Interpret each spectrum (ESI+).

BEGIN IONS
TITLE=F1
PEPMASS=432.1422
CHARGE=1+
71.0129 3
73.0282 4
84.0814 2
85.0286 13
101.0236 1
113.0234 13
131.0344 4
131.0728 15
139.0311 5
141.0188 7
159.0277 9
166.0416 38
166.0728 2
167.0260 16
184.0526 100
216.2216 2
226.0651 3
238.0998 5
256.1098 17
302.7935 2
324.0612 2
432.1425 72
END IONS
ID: Ion C19H27ClNO8+, likely [M+H]+ of C19H26ClNO8; structure open. Likely class: Organooxygen compounds. (p = 0.90). RT 6.6 min. Collision energy 32.
Annotated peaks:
85.0286: C4H5O2+
113.0234: C5H5O3+
131.0344: C5H7O4+
131.0728: C9H9N+•
139.0311: C8H8Cl+
141.0188: C6H5O4+
166.0416: C9H9ClN+
167.0260: C9H8ClO+
184.0526: C9H11ClNO+
238.0998: C13H17ClNO+
256.1098: C13H19ClNO2+
432.1425: C19H27ClNO8+ precursor
Chance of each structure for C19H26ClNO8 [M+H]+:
0.16 CC(NC(C)(C)COC1OC(C(=O)O)C(O)C(O)C1O)C(=O)c1cccc(Cl)c1 (in silico)
0.16 CC1NC(C)(C)COC1(OC1OC(C(=O)O)C(O)C(O)C1O)c1cccc(Cl)c1
0.68 none of these

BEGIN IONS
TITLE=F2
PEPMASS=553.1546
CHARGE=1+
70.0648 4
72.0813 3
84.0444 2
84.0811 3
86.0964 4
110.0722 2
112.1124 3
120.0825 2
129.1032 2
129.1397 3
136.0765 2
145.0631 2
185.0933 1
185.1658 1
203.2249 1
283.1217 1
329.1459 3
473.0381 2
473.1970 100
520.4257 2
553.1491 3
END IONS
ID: Unknown. RT 6.7 min. Collision energy 32.

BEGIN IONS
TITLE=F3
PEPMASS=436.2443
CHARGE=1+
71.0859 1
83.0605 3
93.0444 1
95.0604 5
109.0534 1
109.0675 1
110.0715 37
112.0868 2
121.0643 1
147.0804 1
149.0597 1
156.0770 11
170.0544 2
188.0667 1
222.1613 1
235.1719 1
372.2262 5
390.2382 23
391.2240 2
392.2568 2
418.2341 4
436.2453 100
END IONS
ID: Ion C22H34N3O6+, likely [M+H]+ of C22H33N3O6; structure open. Likely class: Carboxylic acids and derivatives. (p = 0.86). RT 6.7 min. Collision energy 32.
Annotated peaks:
83.0605: C4H7N2+
95.0604: C5H7N2+
110.0715: C5H8N3+
112.0868: C5H10N3+
156.0770: C6H10N3O2+
372.2262: C18H32N2O6+•
390.2382: C21H32N3O4+
391.2240: C21H31N2O5+
418.2341: C22H32N3O5+
436.2453: C22H34N3O6+ precursor

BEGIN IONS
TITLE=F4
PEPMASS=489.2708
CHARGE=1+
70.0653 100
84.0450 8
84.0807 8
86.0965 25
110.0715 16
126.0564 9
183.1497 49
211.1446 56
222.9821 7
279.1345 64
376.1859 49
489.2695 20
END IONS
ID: Ion C25H37N4O6+, likely [M+H]+ of C25H36N4O6; structure open. Likely class: Polypeptides. (p = 0.92). RT 6.8 min. Collision energy 32.
Annotated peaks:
70.0653: C4H8N+
84.0450: C4H6NO+
84.0807: C5H10N+
86.0965: C5H12N+
110.0715: C5H8N3+
183.1497: C10H19N2O+
211.1446: C11H19N2O2+
279.1345: C14H19N2O4+
376.1859: C19H26N3O5+
489.2695: C25H37N4O6+ precursor
Chance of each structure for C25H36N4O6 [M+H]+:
0.09 CCC(C)C(N)C(=O)N1CCCC1C(=O)N1CCCC1C(=O)NC(Cc1ccc(O)cc1)C(=O)O (in silico)
0.07 CC(C)CC(N)C(=O)N1CCCC1C(=O)N1CCCC1C(=O)NC(Cc1ccc(O)cc1)C(=O)O (in silico)
0.84 none of these

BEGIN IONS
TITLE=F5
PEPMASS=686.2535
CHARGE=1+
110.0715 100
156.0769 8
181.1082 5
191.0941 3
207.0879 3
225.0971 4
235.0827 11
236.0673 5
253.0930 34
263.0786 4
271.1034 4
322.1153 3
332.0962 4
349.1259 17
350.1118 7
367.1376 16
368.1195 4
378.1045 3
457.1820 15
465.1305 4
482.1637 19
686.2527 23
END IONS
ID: Ion C29H36N9O11+, likely [M+H]+ of C29H35N9O11; structure open. Likely class: Polypeptides. (p = 0.99). RT 6.8 min. Collision energy 32.
Annotated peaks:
110.0715: C5H8N3+
156.0769: C6H10N3O2+
181.1082: C8H13N4O+
225.0971: C8H17O7+
235.0827: C10H11N4O3+
332.0962: C9H14N7O7+
349.1259: C14H17N6O5+
350.1118: C15H12N9O2+
465.1305: C24H21N2O8+
482.1637: C18H24N7O9+
686.2527: C29H36N9O11+ precursor
Chance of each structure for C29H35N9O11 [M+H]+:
0.11 NC(=O)CC(N)C(=O)NC(CC(=O)O)C(=O)NC(Cc1cnc[nH]1)C(=O)NC(CC(=O)O)C(=O)NC(Cc1c[nH]c2ccccc12)C(=O)O (in silico)
0.89 none of these

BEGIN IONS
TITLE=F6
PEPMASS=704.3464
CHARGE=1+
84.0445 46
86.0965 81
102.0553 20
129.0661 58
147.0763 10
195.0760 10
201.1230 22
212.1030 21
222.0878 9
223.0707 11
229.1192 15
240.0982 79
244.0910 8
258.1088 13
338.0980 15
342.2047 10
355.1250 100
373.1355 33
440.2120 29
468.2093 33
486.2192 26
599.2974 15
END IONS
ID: Ion C29H50N7O13+, likely [M+H]+ of C29H49N7O13; structure open. (p = 0.98). RT 6.9 min. Collision energy 32.
Annotated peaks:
84.0445: C4H6NO+
86.0965: C5H12N+
102.0553: C4H8NO2+
129.0661: C5H9N2O2+
147.0763: C5H11N2O3+
195.0760: C9H11N2O3+
201.1230: C9H17N2O3+
212.1030: C9H14N3O3+
222.0878: C10H12N3O3+
223.0707: C10H11N2O4+
240.0982: C10H14N3O4+
258.1088: C10H16N3O5+
338.0980: C14H16N3O7+
342.2047: C17H24N7O+

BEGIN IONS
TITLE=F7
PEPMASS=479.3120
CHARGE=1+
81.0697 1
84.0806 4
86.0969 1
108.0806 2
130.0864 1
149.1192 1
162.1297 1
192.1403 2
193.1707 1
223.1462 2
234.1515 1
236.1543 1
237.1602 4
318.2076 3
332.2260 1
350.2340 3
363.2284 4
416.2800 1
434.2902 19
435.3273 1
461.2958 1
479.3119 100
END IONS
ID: Composition C26H43N2O6+; not identified further. Likely class: Carboxylic acids and derivatives. (p = 0.97). RT 6.9 min. Collision energy 32.
Annotated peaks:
81.0697: C6H9+
84.0806: C5H10N+
86.0969: C5H12N+
108.0806: C7H10N+
130.0864: C6H12NO2+
193.1707: C12H21N2+
237.1602: C13H21N2O2+
318.2076: C19H28NO3+
350.2340: C20H32NO4+
363.2284: C20H31N2O4+
416.2800: C25H38NO4+
434.2902: C25H40NO5+
479.3119: C26H43N2O6+ precursor

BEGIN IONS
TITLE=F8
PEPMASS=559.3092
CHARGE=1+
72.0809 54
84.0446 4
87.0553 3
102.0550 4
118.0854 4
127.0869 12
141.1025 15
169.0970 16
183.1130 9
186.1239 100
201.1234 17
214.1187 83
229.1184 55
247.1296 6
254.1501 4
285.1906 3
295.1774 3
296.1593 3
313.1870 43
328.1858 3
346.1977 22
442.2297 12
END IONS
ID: Ion C24H43N6O9+, likely [M+H]+ of C24H42N6O9; structure open. Likely class: Carboxylic acids and derivatives. (p = 1.00). RT 7.0 min. Collision energy 32.
Annotated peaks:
72.0809: C4H10N+
84.0446: C4H6NO+
102.0550: C4H8NO2+
127.0869: C6H11N2O+
141.1025: C7H13N2O+
169.0970: C8H13N2O2+
183.1130: C9H15N2O2+
186.1239: C8H16N3O2+
201.1234: C9H17N2O3+
214.1187: C9H16N3O3+
229.1184: C10H17N2O4+
254.1501: C12H20N3O3+
346.1977: C15H28N3O6+
442.2297: C19H32N5O7+
Chance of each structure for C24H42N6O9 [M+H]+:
0.15 CC(C)C(NC(=O)C(CCC(=O)O)NC(=O)C(NC(=O)C(NC(=O)C(N)CC(N)=O)C(C)C)C(C)C)C(=O)O (in silico)
0.85 none of these

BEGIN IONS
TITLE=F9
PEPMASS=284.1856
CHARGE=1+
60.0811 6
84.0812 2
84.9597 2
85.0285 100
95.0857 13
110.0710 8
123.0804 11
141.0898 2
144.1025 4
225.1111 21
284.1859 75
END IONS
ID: Level 3: CAR 8:2 | C15H25NO4 | [M+H]+. The chain is known only by its carbons and double bonds. RT 7.0 min. Collision energy 32.
Annotated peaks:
60.0811: C3H10N+
85.0285: C4H5O2+
95.0857: C7H11+
123.0804: C8H11O+
144.1025: C7H14NO2+
284.1859: C15H26NO4+ precursor

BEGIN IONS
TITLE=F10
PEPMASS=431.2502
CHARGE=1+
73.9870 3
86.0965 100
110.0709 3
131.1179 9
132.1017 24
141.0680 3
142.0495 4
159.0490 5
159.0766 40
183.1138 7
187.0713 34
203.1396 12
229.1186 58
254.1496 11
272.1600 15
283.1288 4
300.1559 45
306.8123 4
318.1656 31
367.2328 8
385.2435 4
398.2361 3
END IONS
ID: Ion C19H35N4O7+, likely [M+H]+ of C19H34N4O7; structure open. (p = 1.00). RT 7.0 min. Collision energy 32.
Annotated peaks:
86.0965: C5H12N+
131.1179: C6H15N2O+
132.1017: C6H14NO2+
159.0766: C6H11N2O3+
183.1138: C9H15N2O2+
187.0713: C7H11N2O4+
203.1396: C9H19N2O3+
229.1186: C10H17N2O4+
254.1496: C12H20N3O3+
272.1600: C12H22N3O4+
300.1559: C13H22N3O5+
318.1656: C13H24N3O6+

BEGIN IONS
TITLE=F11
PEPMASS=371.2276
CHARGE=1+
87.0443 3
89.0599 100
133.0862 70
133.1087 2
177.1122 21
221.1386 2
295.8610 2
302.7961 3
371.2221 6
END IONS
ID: Composition C16H35O9+; not identified further. Likely class: Organooxygen compounds. (p = 0.99). RT 7.0 min. Collision energy 32.
Annotated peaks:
89.0599: C4H9O2+
133.0862: C6H13O3+
177.1122: C8H17O4+

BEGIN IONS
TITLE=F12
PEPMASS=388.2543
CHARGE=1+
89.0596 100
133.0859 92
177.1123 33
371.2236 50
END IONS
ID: Best structure, with high confidence: Octaethylene glycol, OCCOCCOCCOCCOCCOCCOCCOCCO (C16H34O9, [M+NH4]+). Likely class: Organooxygen compounds. (p = 0.92). RT 7.0 min. Collision energy 32.
Annotated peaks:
89.0596: C4H9O2+ (piece *CCOCCO)
133.0859: C6H13O3+ (piece *CCOCCOCCO)
177.1123: C8H17O4+ (piece *CCOCCOCCOCCO)
Chance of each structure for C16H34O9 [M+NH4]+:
0.92 Octaethylene glycol, OCCOCCOCCOCCOCCOCCOCCOCCO
0.08 none of these

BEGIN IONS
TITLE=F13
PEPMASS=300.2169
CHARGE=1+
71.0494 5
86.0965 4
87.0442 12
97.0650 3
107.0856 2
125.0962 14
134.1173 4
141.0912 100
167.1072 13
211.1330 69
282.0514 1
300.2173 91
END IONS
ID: Composition C16H30NO4+; not identified further. (p = 0.94). RT 7.0 min. Collision energy 32.
Annotated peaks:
71.0494: C4H7O+
86.0965: C5H12N+
87.0442: C4H7O2+
125.0962: C8H13O+
141.0912: C8H13O2+
167.1072: C10H15O2+
211.1330: C12H19O3+
300.2173: C16H30NO4+ precursor

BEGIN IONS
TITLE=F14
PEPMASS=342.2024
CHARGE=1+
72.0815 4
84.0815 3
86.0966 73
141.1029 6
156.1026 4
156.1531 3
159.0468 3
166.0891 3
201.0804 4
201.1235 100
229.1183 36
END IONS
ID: Composition C16H28N3O5+; not identified further. (p = 0.93). RT 7.0 min. Collision energy 32.
Annotated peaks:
72.0815: C4H10N+
86.0966: C5H12N+
141.1029: C7H13N2O+
156.1026: C8H14NO2+
201.1235: C9H17N2O3+
229.1183: C10H17N2O4+

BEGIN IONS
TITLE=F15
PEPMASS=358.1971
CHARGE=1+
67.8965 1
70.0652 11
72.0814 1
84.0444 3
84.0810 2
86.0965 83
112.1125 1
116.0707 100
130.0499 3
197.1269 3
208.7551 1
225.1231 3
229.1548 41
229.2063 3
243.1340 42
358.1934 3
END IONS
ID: Ion C16H28N3O6+, likely [M+H]+ of C16H27N3O6; structure open. Likely class: Carboxylic acids and derivatives. (p = 0.94). RT 7.0 min. Collision energy 32.
Annotated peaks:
70.0652: C4H8N+
86.0965: C5H12N+
116.0707: C5H10NO2+
229.1548: C11H21N2O3+
243.1340: C11H19N2O4+
358.1934: C16H28N3O6+ precursor
Chance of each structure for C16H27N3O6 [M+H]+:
0.12 CCC(C)C(NC(=O)C(CO)NC(C)=O)C(=O)N1CCCC1C(=O)O (in silico)
0.88 none of these

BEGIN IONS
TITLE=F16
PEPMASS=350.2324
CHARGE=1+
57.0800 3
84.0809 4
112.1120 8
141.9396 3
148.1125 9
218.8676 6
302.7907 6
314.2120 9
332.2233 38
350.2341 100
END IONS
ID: Composition C20H32NO4+; not identified further. (p = 0.97). RT 7.1 min. Collision energy 32.
Annotated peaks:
84.0809: C5H10N+
112.1120: C7H14N+
148.1125: C10H14N+
314.2120: C20H28NO2+
332.2233: C20H30NO3+
350.2341: C20H32NO4+ precursor

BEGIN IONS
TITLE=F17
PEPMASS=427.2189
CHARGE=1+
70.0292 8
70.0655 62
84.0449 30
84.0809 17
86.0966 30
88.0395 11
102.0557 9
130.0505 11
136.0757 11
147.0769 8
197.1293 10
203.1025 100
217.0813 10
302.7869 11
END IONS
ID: Ion C19H31N4O7+, likely [M+H]+ of C19H30N4O7; structure open. Likely class: Polypeptides. (p = 0.91). RT 7.1 min. Collision energy 32.
Annotated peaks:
70.0292: C3H4NO+
70.0655: C4H8N+
84.0449: C4H6NO+
84.0809: C5H10N+
86.0966: C5H12N+
88.0395: C3H6NO2+
102.0557: C4H8NO2+
130.0505: C5H8NO3+
136.0757: C8H10NO+
147.0769: C5H11N2O3+
197.1293: C10H17N2O2+
203.1025: C8H15N2O4+
217.0813: C8H13N2O5+
Chance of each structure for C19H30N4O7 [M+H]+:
0.07 CCC(C)C(NC(=O)C1CCC(=O)N1)C(=O)N1CCCC1C(=O)NC(CO)C(=O)O (in silico)
0.05 CC(C)CC(NC(=O)C1CCC(=O)N1)C(=O)N1CCCC1C(=O)NC(CO)C(=O)O (in silico)
0.88 none of these

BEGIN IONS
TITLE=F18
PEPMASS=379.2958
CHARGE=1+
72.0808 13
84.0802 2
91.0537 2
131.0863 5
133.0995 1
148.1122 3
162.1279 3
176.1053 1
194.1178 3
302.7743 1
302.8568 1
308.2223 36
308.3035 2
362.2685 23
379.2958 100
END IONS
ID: Ion formula probably C22H39N2O3+. (p = 0.78). RT 7.2 min. Collision energy 32.
Annotated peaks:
72.0808: C4H10N+
84.0802: C5H10N+
91.0537: C7H7+
131.0863: C10H11+
148.1122: C10H14N+
162.1279: C11H16N+
194.1178: C11H16NO2+
308.2223: C18H30NO3+
362.2685: C22H36NO3+
379.2958: C22H39N2O3+ precursor

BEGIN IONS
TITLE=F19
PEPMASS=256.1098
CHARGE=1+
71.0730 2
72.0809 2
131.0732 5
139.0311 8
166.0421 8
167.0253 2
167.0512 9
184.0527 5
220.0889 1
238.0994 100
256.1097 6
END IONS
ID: [M+H]+ of Radafaxine (C13H18ClNO2); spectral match. CC1NC(C)(C)COC1(O)c1cccc(Cl)c1 Alternative with the same formula: hydroxybupropion (CC(NC(C)(C)CO)C(=O)c1cccc(Cl)c1). Class: Organoheterocyclic compounds > Oxazinanes. RT 7.2 min. Collision energy 32.
Annotated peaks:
72.0809: C4H10N+
139.0311: C8H8Cl+
166.0421: C9H9ClN+
167.0253: C9H8ClO+
184.0527: C9H11ClNO+
220.0889: C13H15ClN+
238.0994: C13H17ClNO+
256.1097: C13H19ClNO2+ precursor

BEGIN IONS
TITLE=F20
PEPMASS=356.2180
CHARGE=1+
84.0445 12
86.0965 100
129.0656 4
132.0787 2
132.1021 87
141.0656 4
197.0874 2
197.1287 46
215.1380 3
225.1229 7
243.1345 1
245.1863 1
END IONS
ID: Composition C17H30N3O5+; not identified further. (p = 1.00). RT 7.3 min. Collision energy 32.
Annotated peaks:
84.0445: C4H6NO+
86.0965: C5H12N+
132.1021: C6H14NO2+
197.1287: C10H17N2O2+
225.1229: C11H17N2O3+

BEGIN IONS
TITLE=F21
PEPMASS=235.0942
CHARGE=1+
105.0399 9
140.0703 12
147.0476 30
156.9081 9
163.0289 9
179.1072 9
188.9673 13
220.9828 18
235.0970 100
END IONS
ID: Unassigned. RT 7.3 min. Collision energy 32.

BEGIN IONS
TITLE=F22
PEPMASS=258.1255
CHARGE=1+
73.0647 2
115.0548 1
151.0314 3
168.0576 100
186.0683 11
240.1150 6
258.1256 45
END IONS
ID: Ion C13H21ClNO2+, likely [M+H]+ of C13H20ClNO2; structure open. Likely class: Benzene and substituted derivatives. (p = 0.97). RT 7.3 min. Collision energy 32.
Annotated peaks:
168.0576: C9H11ClN+
186.0683: C9H13ClNO+
240.1150: C13H19ClNO+
258.1256: C13H21ClNO2+ precursor
Chance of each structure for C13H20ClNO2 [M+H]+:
0.15 CC(NC(C)(C)CO)C(O)c1ccc(Cl)cc1
0.13 CC(NC(C)(C)CO)C(O)c1cccc(Cl)c1
0.72 none of these

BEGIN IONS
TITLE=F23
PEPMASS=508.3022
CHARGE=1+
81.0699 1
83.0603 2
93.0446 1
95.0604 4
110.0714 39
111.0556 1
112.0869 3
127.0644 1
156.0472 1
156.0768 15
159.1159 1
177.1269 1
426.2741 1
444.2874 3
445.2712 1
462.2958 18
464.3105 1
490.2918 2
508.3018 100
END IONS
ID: Ion formula probably C26H42N3O7+. (p = 0.75). RT 7.4 min. Collision energy 32.
Annotated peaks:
83.0603: C4H7N2+
95.0604: C5H7N2+
110.0714: C5H8N3+
112.0869: C5H10N3+
156.0768: C6H10N3O2+
444.2874: C25H38N3O4+
462.2958: C25H40N3O5+
490.2918: C26H40N3O6+
508.3018: C26H42N3O7+ precursor

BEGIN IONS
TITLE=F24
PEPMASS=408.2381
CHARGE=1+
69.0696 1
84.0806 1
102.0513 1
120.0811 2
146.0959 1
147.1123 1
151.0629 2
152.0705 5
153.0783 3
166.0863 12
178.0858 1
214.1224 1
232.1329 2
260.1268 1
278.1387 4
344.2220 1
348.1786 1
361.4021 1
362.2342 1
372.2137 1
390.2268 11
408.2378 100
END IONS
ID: Ion C22H34NO6+, likely [M+H]+ of C22H33NO6; structure open. (p = 0.87). RT 7.4 min. Collision energy 32.
Annotated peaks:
69.0696: C5H9+
84.0806: C5H10N+
120.0811: C8H10N+
146.0959: C10H12N+
151.0629: C8H9NO2+•
152.0705: C8H10NO2+
153.0783: C8H11NO2+•
166.0863: C9H12NO2+
178.0858: C10H12NO2+
214.1224: C14H16NO+
232.1329: C14H18NO2+
278.1387: C15H20NO4+
344.2220: C21H30NO3+
390.2268: C22H32NO5+
408.2378: C22H34NO6+ precursor

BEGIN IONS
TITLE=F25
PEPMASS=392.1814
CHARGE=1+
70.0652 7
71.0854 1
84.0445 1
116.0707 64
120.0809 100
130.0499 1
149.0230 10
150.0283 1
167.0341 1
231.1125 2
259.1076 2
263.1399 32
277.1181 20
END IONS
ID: Ion C19H26N3O6+, likely [M+H]+ of C19H25N3O6; structure open. Likely class: Carboxylic acids and derivatives. (p = 1.00). RT 7.4 min. Collision energy 32.
Annotated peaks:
70.0652: C4H8N+
116.0707: C5H10NO2+
120.0809: C8H10N+
149.0230: C8H5O3+
263.1399: C14H19N2O3+
277.1181: C14H17N2O4+
Chance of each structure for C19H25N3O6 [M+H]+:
0.20 NC(CCC(=O)NC(Cc1ccccc1)C(=O)N1CCCC1C(=O)O)C(=O)O (in silico)
0.80 none of these

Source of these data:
Sample origin: Homo sapiens
Acquired on: Thermo Q Exactive HF-X Orbitrap
This injection: clinical group: low semen quality; birth outcome: Not-live birth; material: seminal plasma; chromatography: Reversed phase; Acquity UPLC HSS T3 C18 (100 x 2.1mm, 1.8um)
Study: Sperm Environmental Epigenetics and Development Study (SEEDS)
